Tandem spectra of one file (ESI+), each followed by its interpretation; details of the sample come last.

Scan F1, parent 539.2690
msms = [(155.0701, 1000), (217.1068, 764, "C10H17O5+"), (173.0807, 499, "C8H13O4+"), (433.2064, 301, "C20H33O10+ (loss of C4H10O3)"), (111.0443, 245, "C6H7O2+"), (261.1329, 191, "C12H21O6+"), (218.1101, 96), (156.0735, 90), (434.2099, 87), (389.1800, 69, "C18H29O9+ (loss of C6H14O4)"), (129.0547, 67, "C6H9O3+"), (199.0963, 58, "C10H15O4+"), (83.0497, 57, "C5H7O+"), (174.0841, 46), (127.0754, 40, "C7H11O2+"), (89.0602, 36), (101.0600, 33)]
C24H43O13+; most likely C24H42O13 as [M+H]+. No structure assigned. Elutes at 210 s.
Ranked candidates for C24H42O13 [M+H]+: O=C(CCCCC(=O)OCCOCCOC(=O)CCCCC(=O)OCCOCCO)OCCOCCO (in silico): 13%; something else: 87%

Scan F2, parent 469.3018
msms = [(103.0757, 1000, "C5H11O2+"), (87.0445, 396, "C4H7O2+"), (89.0602, 279, "C4H9O2+"), (147.1034, 227), (85.0653, 187, "C5H9O+"), (129.0911, 149, "C7H13O2+"), (133.0859, 134), (439.2382, 130), (217.1070, 75, "C10H17O5+"), (155.0701, 69), (117.0912, 61, "C6H13O2+"), (173.0811, 60, "C8H13O4+"), (104.0802, 46), (439.7393, 45), (261.0806, 35), (173.1194, 33), (447.3546, 33), (177.1145, 30)]
C22H45O10+; most likely C22H44O10 as [M+H]+. No structure assigned. Elutes at 211 s.
Ranked candidates for C22H44O10 [M+H]+: C=CCOCCOCCOCCOCCOCCOCCOCCOCCOCCOC: 30%; COCCOCCOCCOCCOCCOCCOCCOCCOC1CCCCO1: 11%; something else: 59%

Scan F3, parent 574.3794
msms = [(103.0757, 1000, "C5H11O2+"), (87.0445, 510, "C4H7O2+"), (147.1014, 308, "C7H15O3+"), (129.0910, 287, "C7H13O2+"), (89.0601, 272, "C4H9O2+"), (85.0653, 239, "C5H9O+"), (133.0859, 176), (574.3791, 157, "C26H56NO12+ precursor"), (173.1171, 122, "C9H17O3+"), (117.0911, 107, "C6H13O2+"), (104.0790, 55), (177.1119, 46, "C8H17O4+")]
C26H56NO12+; most likely C26H52O12 as [M+NH4]+. No structure assigned. Elutes at 213 s.
Ranked candidates for C26H52O12 [M+NH4]+: C=CCOCCOCCOCCOCCOCCOCCOCCOCCOCCOCCOCCOC: 50%; COCCOCCOCCOCCOCCOCCOCCOCCOCCOCCOC1CCCCO1: 6%; COCCOCCOCCOCCOCCOCCOCCOCCOCCOCCC(=O)OC(C)(C)C: 5%; something else: 39%

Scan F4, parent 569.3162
msms = [(155.0701, 1000), (173.0807, 513, "C8H13O4+"), (89.0601, 345, "C4H9O2+"), (217.1067, 239, "C10H17O5+"), (111.0443, 230, "C6H7O2+"), (261.1329, 218, "C12H21O6+"), (133.0859, 150), (156.0735, 97), (137.0596, 87, "C8H9O2+"), (83.0496, 83, "C5H7O+"), (305.1591, 62, "C14H25O7+"), (127.0753, 55, "C7H11O2+"), (174.0840, 52), (199.0961, 50, "C10H15O4+"), (101.0600, 44, "C5H9O2+"), (129.0546, 42, "C6H9O3+"), (87.0445, 42, "C4H7O2+"), (109.0650, 41, "C7H9O+"), (262.1363, 32), (218.1102, 32)]
Composition C26H49O13+; not identified further. Elutes at 213 s.

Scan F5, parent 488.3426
msms = [(103.0757, 1000, "C5H11O2+"), (89.0602, 693, "C4H9O2+"), (131.1067, 415, "C7H15O2+"), (147.1015, 365, "C7H15O3+"), (87.0810, 265, "C5H11O+"), (488.3425, 180, "C22H50NO10+ precursor"), (175.1327, 157, "C9H19O3+"), (133.0860, 136), (117.0912, 101, "C6H13O2+"), (104.0790, 63), (177.1120, 51, "C8H17O4+"), (132.1099, 32), (148.1049, 32), (87.0446, 31)]
C22H50NO10+; most likely C22H46O10 as [M+NH4]+. No structure assigned. Class: Organooxygen compounds. Elutes at 214 s.
Ranked candidates for C22H46O10 [M+NH4]+: CCCOCCOCCOCCOCCOCCOCCOCCOCCOCCOC: 49%; COCCOCCOCCOCCOCCOCCOCCOCCOCCOC(C)C: 14%; something else: 37%

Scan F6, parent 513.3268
msms = [(103.0757, 1000, "C5H11O2+"), (87.0445, 435, "C4H7O2+"), (89.0602, 288, "C4H9O2+"), (147.1015, 250, "C7H15O3+"), (85.0653, 214, "C5H9O+"), (149.0709, 198), (129.0911, 186, "C7H13O2+"), (133.0860, 137), (163.0300, 109), (483.2628, 96), (297.1345, 92), (259.1077, 92), (215.1211, 89), (155.0702, 88), (117.0912, 85, "C6H13O2+"), (233.1322, 71, "C18H17+"), (173.1173, 65, "C9H17O3+"), (407.1708, 59), (104.0802, 59), (193.0970, 55), (123.0919, 55), (483.7677, 50), (485.1325, 31), (219.0763, 31), (217.1106, 31), (173.0815, 31), (241.0973, 31)]
C24H49O11+; most likely C24H48O11 as [M+H]+. No structure assigned. Elutes at 215 s.
Ranked candidates for C24H48O11 [M+H]+: C=CCOCCOCCOCCOCCOCCOCCOCCOCCOCCOCCOC: 14%; something else: 86%

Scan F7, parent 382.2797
msms = [(103.0757, 1000, "C5H11O2+"), (382.2793, 392, "C18H40NO7+ precursor"), (147.1014, 260, "C7H15O3+"), (89.0601, 124, "C4H9O2+"), (129.0911, 89, "C7H13O2+"), (87.0445, 63, "C4H7O2+"), (132.0551, 56), (133.0859, 53), (104.0788, 42)]
Composition C18H40NO7+; not identified further. Elutes at 215 s.
Ranked candidates for C18H36O7 [M+NH4]+: C=CCCCOCCOCCOCCOCCOCCOCCOC: 17%; something else: 83%

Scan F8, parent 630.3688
msms = [(155.0700, 1000), (173.0806, 653, "C8H13O4+"), (89.0601, 405, "C4H9O2+"), (261.1328, 354, "C12H21O6+"), (217.1067, 329, "C10H17O5+"), (133.0858, 224), (111.0442, 209, "C6H7O2+"), (305.1589, 135, "C14H25O7+"), (137.0595, 98, "C8H9O2+"), (156.0734, 96), (630.3688, 94, "C28H56NO14+ precursor"), (199.0962, 79, "C10H15O4+"), (613.3421, 60, "C28H53O14+ (loss of NH3)"), (87.0445, 60, "C4H7O2+"), (174.0840, 59), (83.0496, 56, "C5H7O+"), (349.1850, 56, "C16H29O8+"), (262.1362, 52), (177.1120, 47, "C8H17O4+"), (129.0546, 46, "C6H9O3+"), (181.0856, 43, "C10H13O3+"), (109.0650, 42, "C7H9O+"), (101.0600, 40), (127.0754, 38), (218.1102, 36), (393.2106, 34)]
C28H56NO14+; most likely C28H52O14 as [M+NH4]+. No structure assigned. Elutes at 217 s.

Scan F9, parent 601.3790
msms = [(103.0757, 1000, "C5H11O2+"), (87.0445, 553, "C4H7O2+"), (89.0602, 298, "C4H9O2+"), (85.0653, 257, "C5H9O+"), (129.0910, 247, "C7H13O2+"), (147.1014, 235, "C7H15O3+"), (133.0859, 166), (117.0912, 129, "C6H13O2+"), (173.1170, 76, "C9H17O3+"), (104.0789, 56)]
Composition C28H57O13+; not identified further. Elutes at 217 s.

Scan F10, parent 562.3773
msms = [(103.0757, 1000, "C5H11O2+"), (147.1014, 389, "C7H15O3+"), (89.0602, 301, "C4H9O2+"), (219.0762, 192), (133.0859, 185), (149.0708, 75), (104.0790, 65), (117.0912, 64, "C6H13O2+"), (177.1119, 63, "C8H17O4+"), (87.0445, 50, "C4H7O2+"), (562.3796, 40, "C25H56NO12+ precursor"), (193.0967, 38), (123.0917, 37), (371.2270, 31), (148.1048, 31)]
C25H56NO12+; most likely C25H52O12 as [M+NH4]+. No structure assigned. Class: Organooxygen compounds. Elutes at 217 s.

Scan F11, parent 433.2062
msms = [(155.0701, 1000), (173.0807, 347, "C8H13O4+"), (217.1068, 277, "C10H17O5+"), (433.2056, 275, "C20H33O10+ precursor"), (111.0443, 201, "C6H7O2+"), (362.1218, 109, "C15H22O10+•"), (156.0735, 89), (129.0546, 81, "C6H9O3+"), (83.0497, 79, "C5H7O+"), (389.1800, 72, "C18H29O9+ (loss of C2H4O)"), (127.0753, 48, "C7H11O2+"), (101.0600, 41, "C5H9O2+"), (345.1541, 35)]
Composition C20H33O10+; not identified further. May be an in-source fragment. Elutes at 217 s.

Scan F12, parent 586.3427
msms = [(155.0701, 1000), (173.0807, 647, "C8H13O4+"), (261.1329, 388, "C12H21O6+"), (89.0602, 375, "C4H9O2+"), (217.1067, 335, "C10H17O5+"), (133.0859, 217), (111.0442, 201, "C6H7O2+"), (305.1589, 179, "C14H25O7+"), (586.3429, 141, "C26H52NO13+ precursor"), (569.3157, 107, "C26H49O13+ (loss of NH3)"), (156.0734, 88), (137.0595, 79, "C8H9O2+"), (174.0841, 71), (349.1853, 70, "C16H29O8+"), (129.0546, 63, "C6H9O3+"), (83.0497, 60, "C5H7O+"), (87.0445, 59, "C4H7O2+"), (262.1365, 59), (199.0962, 56, "C10H15O4+"), (393.2118, 52, "C18H33O9+ (loss of C8H19NO4)"), (218.1103, 43), (101.0600, 42, "C5H9O2+"), (109.0648, 41, "C7H9O+"), (177.1120, 41, "C8H17O4+"), (570.3204, 39), (437.2397, 33), (127.0755, 32), (306.1627, 31), (181.0859, 31)]
C26H52NO13+; most likely C26H48O13 as [M+NH4]+. No structure assigned. Elutes at 218 s.

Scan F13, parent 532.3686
msms = [(103.0757, 1000, "C5H11O2+"), (89.0602, 694, "C4H9O2+"), (131.1067, 391, "C7H15O2+"), (147.1014, 340, "C7H15O3+"), (87.0809, 269, "C5H11O+"), (532.3685, 188, "C24H54NO11+ precursor"), (175.1327, 148, "C9H19O3+"), (133.0859, 135), (117.0912, 104, "C6H13O2+"), (104.0790, 63), (177.1117, 52, "C8H17O4+"), (132.1100, 36), (90.0635, 33)]
C24H54NO11+; most likely C24H50O11 as [M+NH4]+. No structure assigned. Elutes at 218 s.
Ranked candidates for C24H50O11 [M+NH4]+: CCCOCCOCCOCCOCCOCCOCCOCCOCCOCCOCCOC: 30%; COCCOCCOCCOCCOCCOCCOCCOCCOCCOCCOC(C)C: 27%; something else: 43%

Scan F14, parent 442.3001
msms = [(103.0757, 1000, "C5H11O2+"), (251.1022, 810), (233.0918, 597), (193.0606, 476), (147.1014, 362, "C7H15O3+"), (367.1861, 323), (309.1439, 291), (117.0912, 278, "C6H13O2+"), (87.0445, 261, "C4H7O2+"), (89.0601, 240, "C4H9O2+"), (175.0500, 208), (149.0709, 194), (129.0910, 182, "C7H13O2+"), (207.1126, 159), (133.0859, 135), (135.1015, 134, "C6H15O3+"), (85.0653, 126, "C5H9O+"), (442.3016, 96, "C20H44NO9+ precursor"), (173.1172, 94, "C9H17O3+"), (252.1057, 87), (234.0950, 70), (291.1333, 70), (167.0816, 69), (189.1022, 64), (104.0792, 59), (368.1887, 53), (87.0809, 46, "C5H11O+"), (194.0641, 40), (310.1479, 40), (211.0715, 39), (163.1226, 38), (177.1123, 36), (215.0810, 33)]
Composition C20H44NO9+; not identified further. Elutes at 219 s.

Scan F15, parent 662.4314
msms = [(103.0757, 1000, "C5H11O2+"), (87.0445, 552, "C4H7O2+"), (89.0602, 310, "C4H9O2+"), (147.1014, 306, "C7H15O3+"), (129.0910, 294, "C7H13O2+"), (85.0653, 245, "C5H9O+"), (133.0859, 183), (117.0912, 134, "C6H13O2+"), (662.4311, 123, "C30H64NO14+ precursor"), (173.1171, 120, "C9H17O3+"), (104.0791, 60), (177.1119, 48, "C8H17O4+")]
C30H64NO14+; most likely C30H60O14 as [M+NH4]+. No structure assigned. Elutes at 220 s.
Ranked candidates for C30H60O14 [M+NH4]+: C=CCOCCOCCOCCOCCOCCOCCOCCOCCOCCOCCOCCOCCOCCOC: 30%; COCCOCCOCCOCCOCCOCCOCCOCCOCCOCCOCCOCCOC1CCCCO1: 11%; COCCOCCOCCOCCOCCOCCOCCOCCOCCOCCOCCOCCC(=O)OC(C)(C)C: 5%; C=COCCCOCCOCCOCCOCCOCCOCCOCCOCCOCCOCCOCCOCCOC: 4%; something else: 50%

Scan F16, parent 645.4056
msms = [(103.0757, 1000, "C5H11O2+"), (87.0446, 554, "C4H7O2+"), (89.0602, 315, "C4H9O2+"), (129.0910, 280, "C7H13O2+"), (147.1015, 271, "C7H15O3+"), (85.0653, 259, "C5H9O+"), (133.0859, 171), (117.0912, 144, "C6H13O2+"), (173.1171, 92, "C9H17O3+"), (104.0790, 59), (177.1120, 38)]
Composition C30H61O14+; not identified further. Elutes at 220 s.

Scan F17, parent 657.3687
msms = [(155.0701, 1000), (173.0807, 515, "C8H13O4+"), (89.0602, 442, "C4H9O2+"), (217.1068, 237, "C10H17O5+"), (261.1329, 233, "C12H21O6+"), (111.0443, 210, "C6H7O2+"), (133.0859, 206), (156.0734, 92), (137.0596, 89, "C8H9O2+"), (83.0497, 83, "C5H7O+"), (305.1591, 76, "C14H25O7+"), (87.0445, 73, "C4H7O2+"), (199.0962, 69, "C10H15O4+"), (127.0754, 55, "C7H11O2+"), (174.0839, 52), (129.0546, 48, "C6H9O3+"), (109.0650, 44, "C7H9O+"), (101.0600, 44, "C5H9O2+"), (262.1365, 44), (181.0856, 40), (177.1118, 34)]
Composition C30H57O15+; not identified further. Elutes at 221 s.

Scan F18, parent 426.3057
msms = [(103.0757, 1000, "C5H11O2+"), (426.3056, 446, "C20H44NO8+ precursor"), (147.1015, 445, "C7H15O3+"), (89.0611, 105, "C4H9O2+"), (87.0445, 59, "C4H7O2+"), (129.0913, 53, "C7H13O2+"), (133.0860, 50), (132.0551, 49), (117.0913, 45, "C6H13O2+"), (104.0793, 42)]
Composition C20H44NO8+; not identified further. Elutes at 221 s.

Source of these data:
Organism: Homo sapiens
MS platform: Q Exactive
Preparation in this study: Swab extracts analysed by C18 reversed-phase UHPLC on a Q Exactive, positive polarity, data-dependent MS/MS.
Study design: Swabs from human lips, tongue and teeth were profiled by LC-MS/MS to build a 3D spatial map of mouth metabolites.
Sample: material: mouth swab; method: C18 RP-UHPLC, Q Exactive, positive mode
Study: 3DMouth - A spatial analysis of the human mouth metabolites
Tags: Human, Swab, Mouth, Teeth
